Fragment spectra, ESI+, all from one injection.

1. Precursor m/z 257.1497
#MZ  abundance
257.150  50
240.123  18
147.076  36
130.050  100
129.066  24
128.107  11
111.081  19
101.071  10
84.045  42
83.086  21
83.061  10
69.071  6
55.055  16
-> C12H21N2O4+; most likely C12H20N2O4 as [M+H]+. No structure assigned. Estimated probability 0.74. It comes off at 323 s.
Fragment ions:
- 257.150 C12H21N2O4+ (precursor)
- 147.076 C5H11N2O3+ (C7H10O lost)
- 130.050 C5H8NO3+ (C7H13NO lost)
- 129.066 C5H9N2O2+ (C7H12O2 lost)
- 128.107 C7H14NO+ (C5H7NO3 lost)
- 111.081 C7H11O+ (C5H10N2O3 lost)
- 101.071 C4H9N2O+ (C8H12O3 lost)
- 84.045 C4H6NO+ (C8H15NO3 lost)
- 83.086 C6H11+ (C6H10N2O4 lost)
- 83.061 C4H7N2+ (C8H14O4 lost)
- 69.071 C5H9+ (C7H12N2O4 lost)
- 55.055 C4H7+
Candidates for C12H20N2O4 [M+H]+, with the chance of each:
- N(2)-[(2E)-3-methylhex-2-enoyl]-glutamine, CCCC(C)=CC(=O)NC(CCC(N)=O)C(=O)O 0.17
- 5-amino-2-(hept-2-enoylamino)-5-oxopentanoic acid, CCCCC=CC(=O)NC(CCC(N)=O)C(=O)O (in silico) 0.06
- other 0.77

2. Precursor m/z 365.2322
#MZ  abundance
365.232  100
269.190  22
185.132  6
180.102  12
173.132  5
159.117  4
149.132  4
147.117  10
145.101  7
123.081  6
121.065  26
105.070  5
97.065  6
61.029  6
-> C21H33O5+; most likely C21H32O5 as [M+H]+. No structure assigned. Likely class: Steroids and steroid derivatives. Estimated probability 0.97. It comes off at 337 s.
Fragment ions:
- 365.232 C21H33O5+ (precursor)
- 185.132 C14H17+ (C7H16O5 lost)
- 173.132 C13H17+ (C8H16O5 lost)
- 159.117 C12H15+
- 149.132 C11H17+
- 147.117 C11H15+
- 145.101 C11H13+
- 123.081 C8H11O+
- 121.065 C8H9O+
- 105.070 C8H9+
- 97.065 C6H9O+
- 61.029 C2H5O2+
Candidates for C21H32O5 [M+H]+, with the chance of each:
- 20alpha-Dihydrocortisol, CC12CCC(=O)C=C1CCC1C2C(O)CC2(C)C1CCC2(O)C(O)CO 0.46
- CC12C(=CC(=O)CC1O)CCC1C2CCC2(C)C1CCC2(O)C(O)CO 0.08
- other 0.46

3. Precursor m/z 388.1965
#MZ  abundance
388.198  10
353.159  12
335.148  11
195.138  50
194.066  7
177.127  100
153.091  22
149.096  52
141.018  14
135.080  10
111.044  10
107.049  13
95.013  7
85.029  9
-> C18H30NO8+; most likely C18H26O8 as [M+NH4]+. No structure assigned. Estimated probability 0.98. It comes off at 339 s.
Fragment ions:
- 388.198 C18H30NO8+ (precursor)
- 195.138 C12H19O2+ (C6H11NO6 lost)
- 194.066 C6H12NO6+ (C12H18O2 lost)
- 177.127 C12H17O+
- 153.091 C9H13O2+
- 149.096 C10H13O+
- 141.018 C6H5O4+
- 135.080 C9H11O+
- 111.044 C6H7O2+
- 107.049 C7H7O+
- 95.013 C5H3O2+
- 85.029 C4H5O2+

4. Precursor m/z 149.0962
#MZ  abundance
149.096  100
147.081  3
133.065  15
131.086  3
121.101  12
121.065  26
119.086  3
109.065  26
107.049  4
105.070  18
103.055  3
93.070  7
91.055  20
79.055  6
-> Composition C10H13O+; not identified further. Estimated probability 1.00. It comes off at 338 s.
Fragment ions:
- 149.096 C10H13O+ (precursor)
- 133.065 C9H9O+ (CH4 lost)
- 131.086 C10H11+ (H2O lost)
- 121.101 C9H13+ (CO lost)
- 121.065 C8H9O+ (C2H4 lost)
- 119.086 C9H11+ (CH2O lost)
- 109.065 C7H9O+ (C3H4 lost)
- 107.049 C7H7O+ (C3H6 lost)
- 105.070 C8H9+ (C2H4O lost)
- 103.055 C8H7+ (C2H6O lost)
- 93.070 C7H9+ (C3H4O lost)
- 91.055 C7H7+ (C3H6O lost)
- 79.055 C6H7+ (C4H6O lost)

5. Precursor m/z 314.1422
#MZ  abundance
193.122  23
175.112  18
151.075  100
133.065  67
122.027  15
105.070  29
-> C15H24NO4S+; most likely C15H23NO4S as [M+H]+. No structure assigned. Estimated probability 0.94. It comes off at 330 s.
Fragment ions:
- 193.122 C12H17O2+ (C3H7NO2S lost)
- 175.112 C12H15O+ (C3H9NO3S lost)
- 151.075 C9H11O2+ (C6H13NO2S lost)
- 133.065 C9H9O+ (C6H15NO3S lost)
- 122.027 C3H8NO2S+ (C12H16O2 lost)
- 105.070 C8H9+

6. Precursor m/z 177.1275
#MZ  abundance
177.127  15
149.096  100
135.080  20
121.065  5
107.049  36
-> Composition C12H17O+; not identified further. Estimated probability 1.00. It comes off at 337 s.
Fragment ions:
- 177.127 C12H17O+ (precursor)
- 149.096 C10H13O+ (C2H4 lost)
- 135.080 C9H11O+ (C3H6 lost)
- 121.065 C8H9O+ (C4H8 lost)
- 107.049 C7H7O+ (C5H10 lost)

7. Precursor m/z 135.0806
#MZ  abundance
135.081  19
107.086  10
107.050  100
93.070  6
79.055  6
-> Composition C9H11O+; not identified further. Estimated probability 1.00. It comes off at 339 s.
Fragment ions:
- 135.081 C9H11O+ (precursor)
- 107.086 C8H11+ (CO lost)
- 107.050 C7H7O+ (C2H4 lost)
- 93.070 C7H9+ (C2H2O lost)
- 79.055 C6H7+ (C3H4O lost)

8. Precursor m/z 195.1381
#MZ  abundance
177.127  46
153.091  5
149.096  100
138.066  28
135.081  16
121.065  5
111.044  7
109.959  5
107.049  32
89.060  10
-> C12H19O2+; most likely C12H18O2 as [M+H]+. No structure assigned. Estimated probability 0.97. It comes off at 338 s.
Fragment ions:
- 177.127 C12H17O+ (H2O lost)
- 153.091 C9H13O2+ (C3H6 lost)
- 149.096 C10H13O+ (C2H6O lost)
- 135.081 C9H11O+ (C3H8O lost)
- 121.065 C8H9O+ (C4H10O lost)
- 111.044 C6H7O2+ (C6H12 lost)
- 107.049 C7H7O+ (C5H12O lost)

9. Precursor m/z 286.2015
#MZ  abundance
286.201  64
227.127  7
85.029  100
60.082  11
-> Composition C15H28NO4+; not identified further. Estimated probability 1.00. It comes off at 333 s.
Fragment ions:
- 286.201 C15H28NO4+ (precursor)
- 85.029 C4H5O2+
- 60.082 C3H10N+

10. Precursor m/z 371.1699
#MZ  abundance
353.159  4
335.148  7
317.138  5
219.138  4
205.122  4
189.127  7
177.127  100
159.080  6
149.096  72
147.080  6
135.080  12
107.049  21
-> C18H27O8+; most likely C18H26O8 as [M+H]+. No structure assigned. Estimated probability 0.96. It comes off at 337 s.
Fragment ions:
- 219.138 C14H19O2+ (C4H8O6 lost)
- 205.122 C13H17O2+ (C5H10O6 lost)
- 189.127 C13H17O+ (C5H10O7 lost)
- 177.127 C12H17O+ (C6H10O7 lost)
- 159.080 C11H11O+
- 149.096 C10H13O+
- 147.080 C10H11O+
- 135.080 C9H11O+
- 107.049 C7H7O+

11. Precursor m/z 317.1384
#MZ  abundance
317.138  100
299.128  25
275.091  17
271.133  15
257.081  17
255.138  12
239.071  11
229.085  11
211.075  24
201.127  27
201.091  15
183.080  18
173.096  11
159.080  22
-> Composition C18H21O5+; not identified further. Estimated probability 0.99. It comes off at 339 s.
Fragment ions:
- 317.138 C18H21O5+ (precursor)
- 299.128 C18H19O4+ (H2O lost)
- 271.133 C17H19O3+ (CH2O2 lost)
- 255.138 C17H19O2+ (CH2O3 lost)
- 239.071 C15H11O3+ (C3H10O2 lost)
- 201.127 C14H17O+ (C4H4O4 lost)
- 183.080 C13H11O+ (C5H10O4 lost)
- 173.096 C12H13O+ (C6H8O4 lost)
- 159.080 C11H11O+ (C7H10O4 lost)

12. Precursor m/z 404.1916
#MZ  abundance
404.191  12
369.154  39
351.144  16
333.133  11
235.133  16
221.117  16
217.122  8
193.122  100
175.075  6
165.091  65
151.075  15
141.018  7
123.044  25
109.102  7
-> C18H30NO9+; most likely C18H26O9 as [M+NH4]+. No structure assigned. Estimated probability 0.94. It comes off at 322 s.
Fragment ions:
- 404.191 C18H30NO9+ (precursor)
- 221.117 C13H17O3+ (C5H13NO6 lost)
- 217.122 C14H17O2+ (C4H13NO7 lost)
- 193.122 C12H17O2+
- 175.075 C11H11O2+
- 165.091 C10H13O2+
- 151.075 C9H11O2+
- 141.018 C6H5O4+
- 123.044 C7H7O2+
- 109.102 C8H13+

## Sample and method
Organism or sample type: Homo sapiens
Study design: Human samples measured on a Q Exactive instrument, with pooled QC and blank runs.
Method: Q Exactive
Study: data grenoble-08-06-2020-blabla
